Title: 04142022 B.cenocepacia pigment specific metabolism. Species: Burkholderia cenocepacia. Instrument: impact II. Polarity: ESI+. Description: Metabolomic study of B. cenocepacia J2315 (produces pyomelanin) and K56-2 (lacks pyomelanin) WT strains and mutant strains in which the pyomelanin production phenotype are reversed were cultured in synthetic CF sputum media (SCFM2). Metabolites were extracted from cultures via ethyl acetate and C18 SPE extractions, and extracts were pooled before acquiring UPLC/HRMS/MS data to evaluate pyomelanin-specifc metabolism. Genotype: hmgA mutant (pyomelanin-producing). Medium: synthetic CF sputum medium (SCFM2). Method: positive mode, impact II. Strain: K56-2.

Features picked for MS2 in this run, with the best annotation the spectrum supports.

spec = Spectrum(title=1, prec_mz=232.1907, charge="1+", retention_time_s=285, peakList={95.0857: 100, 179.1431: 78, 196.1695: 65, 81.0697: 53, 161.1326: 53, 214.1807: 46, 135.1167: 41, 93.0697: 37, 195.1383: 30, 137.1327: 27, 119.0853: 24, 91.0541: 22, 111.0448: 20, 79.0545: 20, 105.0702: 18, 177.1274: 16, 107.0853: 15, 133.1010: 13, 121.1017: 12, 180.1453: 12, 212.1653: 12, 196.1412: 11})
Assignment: Ion formula C12H26NO3+; adduct and structure open. Confidence 0.97.
Annotated peaks: 214.1807 = C12H24NO2+ (loss of H2O); 196.1695 = C12H22NO+ (loss of 2 H2O); 179.1431 = C12H19O+ (loss of 2 H2O + NH3); 161.1326 = C12H17+ (loss of H9NO3); 137.1327 = C10H17+ (loss of C2H9NO3); 135.1167 = C10H15+ (loss of C2H11NO3); 133.1010 = C10H13+ (loss of C2H13NO3); 121.1017 = C9H13+; 119.0853 = C9H11+; 111.0448 = C6H7O2+; 107.0853 = C8H11+; 105.0702 = C8H9+; 95.0857 = C7H11+; 93.0697 = C7H9+; 91.0541 = C7H7+; 81.0697 = C6H9+; 79.0545 = C6H7+

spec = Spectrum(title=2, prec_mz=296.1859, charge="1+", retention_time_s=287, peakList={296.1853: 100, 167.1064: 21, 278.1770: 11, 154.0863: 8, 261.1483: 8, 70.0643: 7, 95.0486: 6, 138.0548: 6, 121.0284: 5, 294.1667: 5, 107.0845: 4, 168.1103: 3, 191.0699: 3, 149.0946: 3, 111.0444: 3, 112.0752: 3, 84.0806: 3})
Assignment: Ion formula C16H26NO4+; adduct and structure open. Confidence 0.99.
Annotated peaks: 296.1853 = C16H26NO4+ precursor; 261.1483 = C16H21O3+ (loss of H2O + NH3); 167.1064 = C10H15O2+; 154.0863 = C8H12NO2+; 138.0548 = C7H8NO2+; 121.0284 = C7H5O2+; 112.0752 = C6H10NO+; 111.0444 = C6H7O2+; 107.0845 = C8H11+; 95.0486 = C6H7O+; 84.0806 = C5H10N+; 70.0643 = C4H8N+

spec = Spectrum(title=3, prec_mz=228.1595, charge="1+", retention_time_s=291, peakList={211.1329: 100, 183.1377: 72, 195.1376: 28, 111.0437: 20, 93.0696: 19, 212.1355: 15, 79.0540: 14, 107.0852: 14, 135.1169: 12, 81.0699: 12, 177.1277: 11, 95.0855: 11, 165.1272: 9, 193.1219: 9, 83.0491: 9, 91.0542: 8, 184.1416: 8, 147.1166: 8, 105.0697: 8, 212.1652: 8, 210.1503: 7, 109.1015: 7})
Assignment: Ion formula C12H22NO3+; adduct and structure open. Confidence 0.99.
Annotated peaks: 211.1329 = C12H19O3+ (loss of NH3); 193.1219 = C12H17O2+ (loss of H2O + NH3); 183.1377 = C11H19O2+ (loss of CH3NO); 165.1272 = C11H17O+ (loss of CH5NO2); 147.1166 = C11H15+ (loss of CH7NO3); 135.1169 = C10H15+ (loss of C2H7NO3); 111.0437 = C6H7O2+; 109.1015 = C8H13+; 107.0852 = C8H11+; 105.0697 = C8H9+; 95.0855 = C7H11+; 93.0696 = C7H9+; 91.0542 = C7H7+; 83.0491 = C5H7O+; 81.0699 = C6H9+; 79.0540 = C6H7+

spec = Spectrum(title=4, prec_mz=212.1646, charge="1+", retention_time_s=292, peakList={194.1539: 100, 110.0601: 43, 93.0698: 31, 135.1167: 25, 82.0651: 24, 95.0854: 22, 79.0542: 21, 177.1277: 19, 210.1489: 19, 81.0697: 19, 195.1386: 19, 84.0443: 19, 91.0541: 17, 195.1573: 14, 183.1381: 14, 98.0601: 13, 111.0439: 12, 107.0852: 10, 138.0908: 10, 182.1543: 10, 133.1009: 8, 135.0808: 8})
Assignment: Ion formula C12H22NO2+; adduct and structure open. Confidence 1.00.
Annotated peaks: 195.1386 = C12H19O2+ (loss of NH3); 194.1539 = C12H20NO+ (loss of H2O); 183.1381 = C11H19O2+ (loss of CH3N); 182.1543 = C11H20NO+ (loss of CH2O); 177.1277 = C12H17O+ (loss of H2O + NH3); 138.0908 = C8H12NO+ (loss of C4H10O); 135.1167 = C10H15+ (loss of C2H7NO2); 135.0808 = C9H11O+ (loss of C3H11NO); 133.1009 = C10H13+ (loss of C2H9NO2); 111.0439 = C6H7O2+; 110.0601 = C6H8NO+; 107.0852 = C8H11+; 98.0601 = C5H8NO+; 95.0854 = C7H11+; 93.0698 = C7H9+; 91.0541 = C7H7+; 84.0443 = C4H6NO+; 82.0651 = C5H8N+; 81.0697 = C6H9+; 79.0542 = C6H7+

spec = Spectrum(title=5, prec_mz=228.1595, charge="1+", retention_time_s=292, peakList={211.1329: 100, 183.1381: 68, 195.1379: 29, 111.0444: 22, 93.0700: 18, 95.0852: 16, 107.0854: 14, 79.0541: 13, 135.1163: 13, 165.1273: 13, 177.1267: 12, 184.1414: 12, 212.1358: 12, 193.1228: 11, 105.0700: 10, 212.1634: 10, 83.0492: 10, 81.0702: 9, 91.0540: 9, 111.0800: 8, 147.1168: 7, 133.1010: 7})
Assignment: Ion formula C12H22NO3+; adduct and structure open. Confidence 0.99.
Annotated peaks: 211.1329 = C12H19O3+ (loss of NH3); 193.1228 = C12H17O2+ (loss of H2O + NH3); 183.1381 = C11H19O2+ (loss of CH3NO); 165.1273 = C11H17O+ (loss of CH5NO2); 147.1168 = C11H15+ (loss of CH7NO3); 135.1163 = C10H15+ (loss of C2H7NO3); 133.1010 = C10H13+ (loss of C2H9NO3); 111.0800 = C7H11O+; 111.0444 = C6H7O2+; 107.0854 = C8H11+; 105.0700 = C8H9+; 95.0852 = C7H11+; 93.0700 = C7H9+; 91.0540 = C7H7+; 83.0492 = C5H7O+; 81.0702 = C6H9+; 79.0541 = C6H7+

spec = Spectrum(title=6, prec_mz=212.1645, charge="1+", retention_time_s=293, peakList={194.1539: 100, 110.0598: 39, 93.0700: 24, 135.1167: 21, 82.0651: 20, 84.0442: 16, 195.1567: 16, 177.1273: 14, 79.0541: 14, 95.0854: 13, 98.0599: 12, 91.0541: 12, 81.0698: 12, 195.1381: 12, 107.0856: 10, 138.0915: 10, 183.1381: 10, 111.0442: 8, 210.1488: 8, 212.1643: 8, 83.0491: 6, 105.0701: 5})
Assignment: Ion formula C12H22NO2+; adduct and structure open. Confidence 1.00.
Annotated peaks: 212.1643 = C12H22NO2+ precursor; 195.1381 = C12H19O2+ (loss of NH3); 194.1539 = C12H20NO+ (loss of H2O); 183.1381 = C11H19O2+ (loss of CH3N); 177.1273 = C12H17O+ (loss of H2O + NH3); 138.0915 = C8H12NO+ (loss of C4H10O); 135.1167 = C10H15+ (loss of C2H7NO2); 111.0442 = C6H7O2+; 110.0598 = C6H8NO+; 107.0856 = C8H11+; 105.0701 = C8H9+; 98.0599 = C5H8NO+; 95.0854 = C7H11+; 93.0700 = C7H9+; 91.0541 = C7H7+; 84.0442 = C4H6NO+; 83.0491 = C5H7O+; 82.0651 = C5H8N+; 81.0698 = C6H9+; 79.0541 = C6H7+

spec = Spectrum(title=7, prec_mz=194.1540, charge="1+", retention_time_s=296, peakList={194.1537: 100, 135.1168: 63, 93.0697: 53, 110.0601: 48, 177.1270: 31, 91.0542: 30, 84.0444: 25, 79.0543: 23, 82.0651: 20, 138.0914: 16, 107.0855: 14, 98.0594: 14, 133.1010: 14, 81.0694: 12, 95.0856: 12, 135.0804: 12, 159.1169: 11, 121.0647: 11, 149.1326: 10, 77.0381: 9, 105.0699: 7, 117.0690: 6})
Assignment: Ion formula C12H20NO+; adduct and structure open. Confidence 0.99.
Annotated peaks: 194.1537 = C12H20NO+ precursor; 177.1270 = C12H17O+ (loss of NH3); 159.1169 = C12H15+ (loss of H2O + NH3); 149.1326 = C11H17+ (loss of CH3NO); 138.0914 = C8H12NO+ (loss of C4H8); 135.1168 = C10H15+ (loss of C2H5NO); 135.0804 = C9H11O+ (loss of C3H9N); 133.1010 = C10H13+ (loss of C2H7NO); 121.0647 = C8H9O+ (loss of C4H11N); 117.0690 = C9H9+ (loss of C3H11NO); 110.0601 = C6H8NO+ (loss of C6H12); 107.0855 = C8H11+ (loss of C4H9NO); 105.0699 = C8H9+ (loss of C4H11NO); 98.0594 = C5H8NO+ (loss of C7H12); 95.0856 = C7H11+ (loss of C5H9NO); 93.0697 = C7H9+; 91.0542 = C7H7+; 84.0444 = C4H6NO+; 82.0651 = C5H8N+; 81.0694 = C6H9+; 79.0543 = C6H7+; 77.0381 = C6H5+

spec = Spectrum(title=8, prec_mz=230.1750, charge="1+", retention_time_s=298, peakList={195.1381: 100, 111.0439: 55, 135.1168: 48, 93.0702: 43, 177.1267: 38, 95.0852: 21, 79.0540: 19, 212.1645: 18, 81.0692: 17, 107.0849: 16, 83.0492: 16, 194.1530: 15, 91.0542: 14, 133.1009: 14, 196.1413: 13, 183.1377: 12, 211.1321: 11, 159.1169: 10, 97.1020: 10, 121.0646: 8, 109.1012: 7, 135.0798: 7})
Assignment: Likely formula C12H20O3 ([M+NH4]+, ion C12H24NO3+). Confidence 0.97.
Annotated peaks: 212.1645 = C12H22NO2+ (loss of H2O); 195.1381 = C12H19O2+ (loss of H2O + NH3); 194.1530 = C12H20NO+ (loss of 2 H2O); 183.1377 = C11H19O2+ (loss of CH5NO); 177.1267 = C12H17O+ (loss of 2 H2O + NH3); 159.1169 = C12H15+ (loss of H9NO3); 135.1168 = C10H15+ (loss of C2H9NO3); 135.0798 = C9H11O+ (loss of C3H13NO2); 133.1009 = C10H13+ (loss of C2H11NO3); 121.0646 = C8H9O+; 111.0439 = C6H7O2+; 109.1012 = C8H13+; 107.0849 = C8H11+; 97.1020 = C7H13+; 95.0852 = C7H11+; 93.0702 = C7H9+; 91.0542 = C7H7+; 83.0492 = C5H7O+; 81.0692 = C6H9+; 79.0540 = C6H7+
